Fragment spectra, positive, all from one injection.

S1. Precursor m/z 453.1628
116.0713=19.1 [C5H10NO2+] 120.0815=29.8 [C8H10N+] 138.0580=8.3 149.0718=7.0 [C8H9N2O+] 166.0511=9.6 [C8H8NO3+] 166.0858=19.8 173.0553=9.7 [C6H9N2O4+] 189.1060=7.8 195.0792=72.3 196.0796=9.1 223.0718=100.0 [C10H11N2O4+] 224.0792=17.8 [C7H14NO7+] 235.1088=22.7 [C12H15N2O3+] 281.1171=23.2
Annotation?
C19H25N4O9+; most likely C19H24N4O9 as [M+H]+. No structure assigned. (p = 0.96). It comes off at 1.5 min.
Candidates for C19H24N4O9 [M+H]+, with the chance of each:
- NC(CC(=O)O)C(=O)NCC(=O)NC(CC(=O)O)C(=O)NC(Cc1ccccc1)C(=O)O (in silico), p=0.08
- NCC(=O)NC(CC(=O)O)C(=O)NC(CC(=O)O)C(=O)NC(Cc1ccccc1)C(=O)O (in silico), p=0.07
- none of these, p=0.85

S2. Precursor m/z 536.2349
70.0640=14.8 [C4H8N+] 120.0810=12.2 [C8H10N+] 148.0601=7.1 [C5H10NO4+] 157.0979=14.5 [C7H13N2O2+] 177.1021=35.5 [C10H13N2O+] 185.0912=7.6 197.0902=5.2 205.0991=7.1 [C11H13N2O2+] 243.0974=4.8 245.1145=100.0 [C10H17N2O5+] 246.1204=12.9 253.0898=6.0 314.1334=6.5 332.1477=16.8
What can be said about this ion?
C24H34N5O9+; most likely C24H33N5O9 as [M+H]+. No structure assigned. (p = 0.98). It comes off at 2.4 min.
Candidates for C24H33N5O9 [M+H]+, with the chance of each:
- NCC(=O)NC(Cc1ccccc1)C(=O)NC(CO)C(=O)N1CCCC1C(=O)NC(CCC(=O)O)C(=O)O (in silico), p=0.22
- none of these, p=0.78

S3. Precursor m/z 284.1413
120.0804=6.5 [C8H10N+] 147.0545=3.6 [C8H7N2O+] 148.0672=3.9 150.0925=10.9 [C9H12NO+] 226.1007=4.7 240.1152=5.3 [C14H14N3O+] 241.1213=3.5 252.1151=26.6 [C15H14N3O+] 253.1148=7.3 254.0942=22.1 [C14H12N3O2+] 268.1113=13.7 [C15H14N3O2+] 269.1171=51.3 270.1202=9.7 284.1409=100.0 [C16H18N3O2+ precursor]
Annotation?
C16H18N3O2+; most likely C16H17N3O2 as [M+H]+. No structure assigned. (p = 0.96). It comes off at 2.7 min.
Candidates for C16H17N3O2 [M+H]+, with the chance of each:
- COc1c(C)cnc(Cc2nc3ccc(O)cc3[nH]2)c1C (in silico), p=0.20
- COc1ccc2nc(Cc3[nH]cc(C)c(=O)c3C)[nH]c2c1, p=0.06
- none of these, p=0.74

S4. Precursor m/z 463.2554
70.0644=22.4 [C4H8N+] 84.0433=6.2 85.0273=5.6 86.0950=12.2 [C5H12N+] 120.0817=41.7 [C8H10N+] 121.0851=6.6 165.1394=8.8 [C10H17N2+] 195.1509=7.8 [C11H19N2O+] 203.1040=100.0 [C8H15N2O4+] 204.1083=17.4 216.1014=9.0 225.1177=6.3 233.1669=17.8 [C14H21N2O+] 245.1866=6.5 [C12H25N2O3+]
What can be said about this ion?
C23H35N4O6+; most likely C23H34N4O6 as [M+H]+. No structure assigned. Likely class: Polypeptides. (p = 0.96). It comes off at 2.8 min.
Candidates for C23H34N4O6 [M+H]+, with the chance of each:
- CCC(C)C(NC(=O)C(N)Cc1ccccc1)C(=O)N1CCCC1C(=O)NC(CO)C(=O)O (in silico), p=0.07
- CC(C)CC(NC(=O)C(N)Cc1ccccc1)C(=O)N1CCCC1C(=O)NC(CO)C(=O)O (in silico), p=0.03
- none of these, p=0.90

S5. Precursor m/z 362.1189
121.0881=8.9 [C5H13O3+] 136.0763=100.0 [C8H10NO+] 137.0795=9.8 150.0428=5.6 150.0926=34.1 [C9H12NO+] 151.0998=64.0 152.1031=7.3 165.0666=24.3 [C8H9N2O2+] 168.1028=24.3 [C9H14NO2+] 180.0487=46.6 [C9H10NOS+] 181.0556=16.1 195.0236=14.8 198.0598=57.7 [C9H12NO2S+] 199.0624=7.8
Best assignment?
C17H20N3O4S+; most likely C17H19N3O4S as [M+H]+. No structure assigned. Likely class: Benzimidazoles. (p = 0.98). It comes off at 2.8 min.
Candidates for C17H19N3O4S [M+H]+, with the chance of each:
- COc1ccc2[nH]c(S(=O)Cc3ncc(C)c(OC)c3C)nc2c1O, p=0.18
- COc1ccc2c(c1)N=C(S(=O)Cc1ncc(C)c(OC)c1C)[NH+]2[O-], p=0.09
- none of these, p=0.73

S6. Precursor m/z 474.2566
84.0453=12.8 [C4H6NO+] 86.0953=13.8 [C5H12N+] 101.0691=19.4 129.1050=10.2 141.1043=9.6 [C7H13N2O+] 142.0846=15.1 169.1008=13.0 [C13H13+] 187.1087=100.0 [C8H15N2O3+] 188.1115=22.2 197.1289=30.2 [C10H17N2O2+] 201.1248=9.1 [C9H17N2O3+] 215.1028=15.8 [C9H15N2O4+] 242.1512=70.6 [C11H20N3O3+] 243.1370=31.6
Identity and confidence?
C20H36N5O8+; most likely C20H35N5O8 as [M+H]+. No structure assigned. (p = 0.92). It comes off at 2.8 min.

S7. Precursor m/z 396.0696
93.0702=3.7 120.0814=28.6 [C8H10N+] 135.0557=19.0 [C7H7N2O+] 136.0766=7.8 [C8H10NO+] 150.0924=36.5 [C9H12NO+] 151.0992=16.0 168.1029=8.2 [C9H14NO2+] 182.0646=100.0 [C9H12NOS+] 183.0671=10.6 184.0617=5.4 [C8H10NO4+] 283.1338=14.2 316.1126=46.3 [C16H18N3O2S+] 317.1165=7.9 396.0688=5.4 [C16H18N3O5S2+ precursor]
What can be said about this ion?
C16H18N3O5S2+; most likely C16H17N3O5S2 as [M+H]+. No structure assigned. (p = 0.97). It comes off at 3.0 min.
Candidates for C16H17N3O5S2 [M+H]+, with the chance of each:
- COc1c(C)cnc(CSc2nc3ccc(OS(=O)(=O)O)cc3[nH]2)c1C (in silico), p=0.22
- none of these, p=0.78

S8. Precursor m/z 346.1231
120.0810=31.8 [C8H10N+] 121.0879=5.6 [C5H13O3+] 136.0765=43.0 [C8H10NO+] 150.0431=9.0 150.0917=40.5 [C9H12NO+] 151.0992=34.2 165.0673=58.3 [C8H9N2O2+] 166.0697=4.5 168.1025=8.7 [C9H14NO2+] 182.0648=100.0 [C9H12NOS+] 183.0677=11.7 298.1198=8.3 [C16H16N3O3+] 313.1434=13.4 346.1231=22.4 [C17H20N3O3S+ precursor]
Identity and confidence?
C17H20N3O3S+; most likely C17H19N3O3S as [M+H]+. No structure assigned. Likely class: Benzimidazoles. (p = 1.00). It comes off at 3.0 min.
Candidates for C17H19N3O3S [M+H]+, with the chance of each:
- COc1cc2[nH]c(SCc3ncc(C)c(OC)c3C)nc2cc1O (in silico), p=0.08
- COc1ccc2c(c1)N=C(SCc1ncc(C)c(OC)c1C)[NH+]2[O-], p=0.06
- COc1ccc2nc(SCc3ncc(C)c(OC)c3C)[nH]c2c1O (in silico), p=0.03
- none of these, p=0.83

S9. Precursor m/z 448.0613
136.0762=11.0 [C8H10NO+] 151.1003=13.8 182.0632=3.8 187.1090=12.8 202.9904=14.6 217.0056=7.3 218.0132=100.0 [C7H8NO5S+] 219.0168=11.2 220.0087=5.8 236.0217=3.5 368.1053=32.7 [C17H19N3NaO3S+] 369.1090=10.3
What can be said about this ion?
C17H19N3NaO6S2+; most likely C17H19N3O6S2 as [M+Na]+. No structure assigned. (p = 0.93). It comes off at 3.0 min.

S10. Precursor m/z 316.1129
108.0806=6.1 [C7H10N+] 120.0804=5.4 [C8H10N+] 134.0466=10.0 136.0763=61.2 [C8H10NO+] 137.0839=35.4 149.0714=61.8 [C8H9N2O+] 150.0754=6.5 154.0868=11.1 [C8H12NO2+] 168.0490=100.0 [C8H10NOS+] 169.0516=10.6 170.0459=4.4 268.1099=7.1 [C15H14N3O2+] 283.1331=16.2 316.1118=10.6 [C16H18N3O2S+ precursor]
What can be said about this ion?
Ion formula probably C16H18N3O2S+. (p = 0.66). It comes off at 3.1 min.
Candidates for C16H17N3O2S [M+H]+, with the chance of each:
- Omeprazole 4-desmethylthioether, COc1ccc2nc(SCc3[nH]cc(C)c(=O)c3C)[nH]c2c1, p=0.15
- none of these, p=0.85

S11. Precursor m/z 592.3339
120.0825=9.2 [C8H10N+] 136.0756=7.1 [C8H10NO+] 155.0803=7.0 157.0975=24.1 [C7H13N2O2+] 173.0930=11.8 [C7H13N2O3+] 185.0930=13.0 [C8H13N2O3+] 199.1815=26.0 [C11H23N2O+] 227.1774=14.9 [C12H23N2O2+] 230.1169=8.8 279.1343=100.0 280.1400=21.6 348.1650=7.6 366.1675=26.9 367.1668=8.6 [C16H23N4O6+]
Which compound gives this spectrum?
C29H46N5O8+; most likely C29H45N5O8 as [M+H]+. No structure assigned. Likely class: Polypeptides. (p = 0.96). It comes off at 3.2 min.
Candidates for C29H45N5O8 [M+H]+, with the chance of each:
- CCC(C)C(N)C(=O)NC(C(=O)NC(CO)C(=O)N1CCCC1C(=O)NC(Cc1ccc(O)cc1)C(=O)O)C(C)CC (in silico), p=0.05
- CC(C)CC(N)C(=O)NC(CC(C)C)C(=O)NC(CO)C(=O)N1CCCC1C(=O)NC(Cc1ccc(O)cc1)C(=O)O (in silico), p=0.04
- CCC(C)C(NC(=O)C(N)CC(C)C)C(=O)NC(CO)C(=O)N1CCCC1C(=O)NC(Cc1ccc(O)cc1)C(=O)O (in silico), p=0.03
- none of these, p=0.88

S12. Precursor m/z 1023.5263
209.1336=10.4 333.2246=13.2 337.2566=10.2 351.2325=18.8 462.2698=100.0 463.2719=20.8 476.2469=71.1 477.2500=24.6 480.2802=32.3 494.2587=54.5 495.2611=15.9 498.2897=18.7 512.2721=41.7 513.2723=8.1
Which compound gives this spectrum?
The ion is C52H83N2O14S2+. Likely class: Steroids and steroid derivatives. This ion alone may not settle the call. (p = 0.91). It comes off at 4.0 min.

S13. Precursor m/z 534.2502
126.0225=11.7 [C2H8NO3S+] 148.0046=100.0 208.0653=10.7 [C7H14NO4S+] 335.2379=21.8 337.2544=26.0 391.2271=9.8 409.2363=42.2 410.2401=11.9 460.2505=17.2 [C24H39NNaO4S+] 462.2689=44.7 463.2686=12.4 484.2493=14.8 498.2270=11.2 502.2615=11.0
Identity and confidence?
The ion is C26H41NNaO7S+. Likely class: Steroids and steroid derivatives. (p = 0.91). It comes off at 4.0 min.

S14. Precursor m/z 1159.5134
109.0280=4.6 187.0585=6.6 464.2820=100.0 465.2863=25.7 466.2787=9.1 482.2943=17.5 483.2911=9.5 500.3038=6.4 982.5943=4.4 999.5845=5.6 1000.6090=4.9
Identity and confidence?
C26H45NO9S2, [2M+H]+: CC(CCC(=O)NCCS(=O)(=O)O)C1CCC2C3CCC4CC(OS(=O)(=O)O)CCC4(C)C3CC(O)C12C or an isomer (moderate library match). It comes off at 4.3 min.

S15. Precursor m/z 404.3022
81.0699=9.0 [C6H9+] 85.0277=31.2 [C4H5O2+] 95.0859=28.9 [C7H11+] 109.1009=13.6 [C8H13+] 121.0995=8.9 123.1175=23.8 [C9H15+] 144.1040=18.7 [C7H14NO2+] 163.1486=10.2 [C12H19+] 179.1807=27.7 [C13H23+] 189.1644=23.5 [C14H21+] 197.1917=68.4 [C13H25O+] 207.1756=14.1 [C14H23O+] 402.2849=25.3 404.3033=100.0 [C21H42NO6+ precursor]
Annotation?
[M+H]+ of CAR 14:0;O2, C21H41NO6 (rule-based lipid annotation). It comes off at 4.5 min.

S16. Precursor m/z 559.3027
144.1030=9.0 [C7H14NO2+] 148.0047=100.0 290.2105=19.5 374.2350=6.5 375.2178=16.3 376.2173=4.7 398.2036=12.4 399.1995=3.9 430.2238=8.4 431.2338=3.8 500.2270=25.1 [C22H39NNaO8S+] 501.2350=5.4 556.2568=3.5 559.3018=70.1 [C25H48N2NaO8S+ precursor]
Identity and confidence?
C25H48N2NaO8S+; most likely C25H48N2O8S as [M+Na]+. No structure assigned. Likely class: Fatty Acyls. (p = 0.93). It comes off at 4.6 min.
Candidates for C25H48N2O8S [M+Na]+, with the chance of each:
- C[N+](C)(C)CC(CC(=O)[O-])OC(=O)CCCCCCCCCCCCCCC(=O)NCCS(=O)(=O)O (in silico), p=0.22
- none of these, p=0.78

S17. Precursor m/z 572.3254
126.0222=24.5 [C2H8NO3S+] 236.0607=33.6 [C8H14NO5S+] 251.1809=60.2 [C19H23+] 319.2427=40.6 320.2470=17.4 337.2505=16.7 375.2716=19.0 393.2819=22.9 500.2816=100.0 [C29H42NO4S+] 501.2852=45.5 518.2938=78.5 [C29H44NO5S+] 519.2986=31.7 520.3057=24.5 536.3047=23.7 [C29H46NO6S+]
Identity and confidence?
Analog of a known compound (CC(CCC(O)C(C)C(=O)NCCS(=O)(=O)O)C1CCC2C3C(O)CC4CC(O)CCC4(C)C3CC(O)C12C); mass difference -2.0157, -H2. Formula C29H49NO8S, [M+H]+. Reads as two fewer hydrogens (one more ring or double bond). The scaffold is a hypothesis. It comes off at 4.7 min.

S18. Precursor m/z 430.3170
81.0697=14.4 [C6H9+] 85.0276=8.9 [C4H5O2+] 95.0861=13.8 [C7H11+] 121.1014=27.8 [C9H13+] 135.1184=18.1 [C10H15+] 144.1025=11.5 [C7H14NO2+] 177.1280=8.2 [C12H17O+] 191.1816=30.7 [C14H23+] 209.1887=20.5 [C14H25O+] 268.1857=8.8 353.2327=7.7 [C20H33O5+] 379.3004=18.7 397.3120=9.9 430.3162=100.0 [C23H44NO6+ precursor]
Annotation?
The ion is C23H44NO6+. (p = 0.95). It comes off at 5.0 min.

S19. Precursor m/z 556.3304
126.0224=11.4 [C2H8NO3S+] 157.1033=9.8 [C12H13+] 159.1173=14.6 [C12H15+] 161.1331=11.1 [C12H17+] 227.1809=13.6 [C17H23+] 253.1970=22.1 267.2114=23.4 [C20H27+] 349.2904=18.4 377.2857=34.3 378.2890=13.6 502.2982=100.0 [C29H44NO4S+] 503.3010=35.2 504.3102=18.9 505.3125=9.1
What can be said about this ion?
C29H50NO7S+; most likely C29H49NO7S as [M+H]+. No structure assigned. Likely class: Steroids and steroid derivatives. (p = 0.74). It comes off at 5.0 min.
Candidates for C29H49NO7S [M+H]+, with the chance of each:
- CC(=CCCC(C)C1CCC2C3C(O)CC4CC(O)CCC4(C)C3CC(O)C12C)C(=O)NCCS(=O)(=O)O (in silico), p=0.12
- none of these, p=0.88

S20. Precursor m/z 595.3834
97.0651=7.9 [C6H9O+] 177.1295=14.9 [C12H17O+] 267.1750=16.2 [C19H23O+] 269.1883=11.1 [C19H25O+] 379.2994=59.8 380.2961=16.9 397.3110=44.2 [C27H41O2+] 398.3110=16.5 415.3210=44.8 [C27H43O3+] 416.3246=28.7 433.3339=100.0 [C27H45O4+] 434.3374=28.2 576.2746=10.8 592.2612=9.4
Which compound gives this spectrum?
C33H55O9+; most likely C33H54O9 as [M+H]+. No structure assigned. Likely class: Steroids and steroid derivatives. (p = 0.90). It comes off at 5.0 min.

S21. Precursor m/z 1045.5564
141.0185=7.0 [C6H5O4+] 147.0658=5.7 [C6H11O4+] 163.0620=5.8 [C6H11O5+] 203.1815=6.6 [C15H23+] 217.1967=7.9 [C16H25+] 243.2150=4.8 405.3520=21.3 [C30H45+] 406.3539=6.9 423.3640=100.0 [C30H47O+] 424.3664=37.2 441.3740=6.0 [C30H49O2+] 511.3779=6.0 [C33H51O4+] 581.3837=8.0 [C36H53O6+] 599.3943=13.2 [C36H55O7+]
Identity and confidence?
C52H85O21+; most likely C52H84O21 as [M+H]+. No structure assigned. (p = 0.95). It comes off at 5.2 min.
Candidates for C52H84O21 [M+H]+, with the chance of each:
- CC1OC(OC2C(OC3C(OC4CCC5(C)C(CCC6(C)C5CC=C5C7CC(C)(C)CC(OC8OCC(O)C(O)C8O)C7(C)CCC56C)C4(C)CO)OC(C(=O)O)C(O)C3O)OCC(O)C2O)C(O)C(O)C1O, p=0.18
- none of these, p=0.82

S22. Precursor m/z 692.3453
126.0224=13.6 [C2H8NO3S+] 177.0558=19.0 [C10H9O3+] 199.1485=5.8 [C15H19+] 208.0665=10.8 [C7H14NO4S+] 209.1338=5.9 [C16H17+] 213.1644=6.2 [C16H21+] 227.1438=15.6 [C16H19O+] 319.2432=16.4 320.2475=5.3 337.2551=40.8 338.2558=12.0 462.2689=100.0 463.2723=31.3 464.2707=6.1
Best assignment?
C36H54NO10S+; most likely C36H53NO10S as [M+H]+. No structure assigned. Likely class: Steroids and steroid derivatives. (p = 0.91). It comes off at 5.6 min.
Candidates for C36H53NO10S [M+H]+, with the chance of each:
- COc1cc(C=CC(=O)OC2CCC3(C)C(C2)CC(O)C2C3CC(O)C3(C)C(C(C)CCC(=O)NCCS(=O)(=O)O)CCC23)ccc1O (in silico), p=0.17
- none of these, p=0.83

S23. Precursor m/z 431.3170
97.0645=72.7 [C6H9O+] 105.0691=23.3 121.1013=27.6 [C9H13+] 133.1014=44.2 [C10H13+] 147.1184=33.1 [C11H15+] 159.1179=49.7 [C12H15+] 175.1117=25.7 [C12H15O+] 177.1279=100.0 [C12H17O+] 269.1893=42.9 [C19H25O+] 297.2228=32.9 [C21H29O+] 367.3007=49.7 [C26H39O+] 395.2940=82.1 [C27H39O2+] 396.3013=36.7 431.3188=34.4 [C27H43O4+ precursor]
What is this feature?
Level 3: C27H42O4 | [M+H]+ | CC(CCCC(C)C1CCC2C3C(O)CC4=CC(=O)CCC4(C)C3CCC12C)C(=O)O or isomer Ambiguous: CC(CCCC(C)C1CCC2C3C(O)C=C4CC(=O)CCC4(C)C3CCC12C)C(=O)O fits too. (Lipids and lipid-like molecules > Steroids and steroid derivatives). It comes off at 5.6 min.

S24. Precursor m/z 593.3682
97.0642=14.2 [C6H9O+] 159.1186=5.1 [C12H15+] 177.1275=15.0 [C12H17O+] 269.1915=8.3 [C19H25O+] 297.2250=7.4 [C21H29O+] 367.3041=13.8 [C26H39O+] 368.3066=4.9 377.2877=11.3 [C20H41O6+] 395.2953=57.0 [C27H39O2+] 396.2992=20.2 413.3072=36.1 [C27H41O3+] 414.3110=9.8 431.3171=100.0 [C27H43O4+] 432.3198=27.2
Annotation?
C33H53O9+; most likely C33H52O9 as [M+H]+. No structure assigned. Likely class: Steroids and steroid derivatives. (p = 0.98). It comes off at 5.7 min.

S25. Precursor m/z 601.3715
151.0748=3.7 158.9996=2.1 165.0926=21.5 [C10H13O2+] 166.0975=2.1 175.0753=2.5 191.1077=2.6 [C12H15O2+] 205.1271=2.1 217.0849=2.0 240.1760=2.2 297.1205=1.9 298.1250=1.8 427.3568=9.5 439.3231=2.6 601.3715=100.0 [C33H54NaO8+ precursor]
Best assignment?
C33H54NaO8+; most likely C33H54O8 as [M+Na]+. No structure assigned. Likely class: Steroids and steroid derivatives. This ion alone may not settle the call. (p = 0.91). It comes off at 5.8 min.

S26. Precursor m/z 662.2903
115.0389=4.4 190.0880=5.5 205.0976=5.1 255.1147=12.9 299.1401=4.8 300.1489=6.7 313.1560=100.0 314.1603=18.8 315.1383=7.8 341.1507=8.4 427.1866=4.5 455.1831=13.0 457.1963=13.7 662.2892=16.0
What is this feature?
Unassigned. It comes off at 6.2 min.

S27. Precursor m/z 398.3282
83.0876=5.2 [C6H11+] 85.0287=100.0 [C4H5O2+] 95.0841=7.2 115.9595=11.4 144.1023=7.0 [C7H14NO2+] 193.1940=5.6 [C14H25+] 219.2115=7.2 [C16H27+] 237.2252=8.8 256.2434=5.3 339.2549=7.8 [C20H35O4+] 340.2574=5.7 379.3089=9.6 398.3286=51.1 [C23H44NO4+ precursor]
Best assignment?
Fragments are those of a acylcarnitine. Mass fits CAR 16:1, C23H43NO4, as [M+H]+. It comes off at 6.3 min.

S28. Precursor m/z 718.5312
89.0584=44.6 [C4H9O2+] 99.1158=11.7 [C7H15+] 133.0862=100.0 [C6H13O3+] 155.1805=27.5 [C11H23+] 177.1127=66.1 [C8H17O4+] 199.2053=15.9 [C13H27O+] 221.1392=24.1 [C10H21O5+] 243.2340=29.9 [C15H31O2+] 287.2587=16.5 [C17H35O3+] 701.5046=36.1 [C35H73O13+] 718.5252=32.5
Which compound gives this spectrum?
C35H76NO13+; most likely C35H72O13 as [M+NH4]+. No structure assigned. Likely class: Organooxygen compounds. (p = 0.95). It comes off at 6.9 min.
Candidates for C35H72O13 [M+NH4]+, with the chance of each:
- CCCCCCCCCCCOCCOCCOCCOCCOCCOCCOCCOCCOCCOCCOCCOCCO, p=0.43
- none of these, p=0.57

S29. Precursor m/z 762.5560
85.1025=18.0 [C6H13+] 89.0593=23.4 [C4H9O2+] 133.0865=100.0 [C6H13O3+] 177.1119=30.8 [C8H17O4+] 199.2085=18.9 [C13H27O+] 243.2335=25.9 [C15H31O2+] 287.2568=28.5 [C17H35O3+] 745.5323=24.8 [C37H77O14+] 762.5574=71.8 [C37H80NO14+ precursor]
Which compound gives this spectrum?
C37H80NO14+; most likely C37H76O14 as [M+NH4]+. No structure assigned. Likely class: Organooxygen compounds. (p = 0.93). It comes off at 6.9 min.
Candidates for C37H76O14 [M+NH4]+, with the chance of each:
- CCCCCCCCCCCOCCOCCOCCOCCOCCOCCOCCOCCOCCOCCOCCOCCOCCO, p=0.50
- none of these, p=0.50

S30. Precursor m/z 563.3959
97.0664=10.3 [C6H9O+] 149.0981=5.4 [C10H13O+] 177.1282=30.9 [C12H17O+] 189.1277=7.7 [C13H17O+] 217.1600=6.2 [C15H21O+] 245.1945=6.1 271.2050=5.9 [C19H27O+] 287.2732=8.1 [C21H35+] 365.3255=5.7 [C27H41+] 383.3306=62.2 [C27H43O+] 384.3334=22.5 401.3418=100.0 [C27H45O2+] 402.3484=26.8 561.3978=10.4
What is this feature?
C33H55O7+; most likely C33H54O7 as [M+H]+. No structure assigned. Likely class: Steroids and steroid derivatives. (p = 0.96). It comes off at 7.3 min.

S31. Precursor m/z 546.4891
298.3465=9.4 [C20H44N+] 528.4807=20.2 [C35H62NO2+] 529.4937=9.3 546.4904=100.0 [C35H64NO3+ precursor]
Best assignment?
The ion is C35H64NO3+. Likely class: Prenol lipids. (p = 0.96). It comes off at 8.6 min.

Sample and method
Organism or sample type: Acinonyx jubatus
MS platform: maXis
Extract: 50% methanol
Method: C18 UHPLC, maXis Q-TOF, positive mode
Material: feces
Treatment: beef-only diet
Dataset: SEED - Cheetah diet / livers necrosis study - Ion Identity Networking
